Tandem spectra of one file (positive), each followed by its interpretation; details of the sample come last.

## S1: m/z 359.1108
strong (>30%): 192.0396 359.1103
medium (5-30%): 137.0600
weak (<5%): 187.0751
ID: C17H20NaO7+; most likely C17H20O7 as [M+Na]+. No structure assigned. (p = 0.94). Observed at 4.2 min.
Fragment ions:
  137.0600 C8H9O2+
  187.0751 C12H11O2+
  192.0396 C8H9NaO4+•
  359.1103 C17H20NaO7+ precursor

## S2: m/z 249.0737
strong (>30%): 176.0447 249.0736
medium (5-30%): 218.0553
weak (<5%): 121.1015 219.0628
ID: C11H14NaO5+; most likely C11H14O5 as [M+Na]+. No structure assigned. (p = 0.97). Observed at 4.1 min.
Fragment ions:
  121.1015 C9H13+
  176.0447 C8H9NaO3+•
  218.0553 C10H11NaO4+•
  219.0628 C10H12NaO4+ loss of CH2O
  249.0736 C11H14NaO5+ precursor

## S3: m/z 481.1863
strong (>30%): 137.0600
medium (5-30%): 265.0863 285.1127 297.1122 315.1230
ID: Best ion formula, uncertain: C27H29O8+. (p = 0.86). Observed at 4.0 min.
Fragment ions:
  137.0600 C8H9O2+
  265.0863 C17H13O3+
  285.1127 C17H17O4+
  297.1122 C18H17O4+
  315.1230 C18H19O5+

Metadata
Organism or sample type: Mus musculus
MS platform: Q Exactive
Health: healthy
Extract: methanol-water (4:1)
Method: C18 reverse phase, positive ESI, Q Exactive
Material: feces
Dataset: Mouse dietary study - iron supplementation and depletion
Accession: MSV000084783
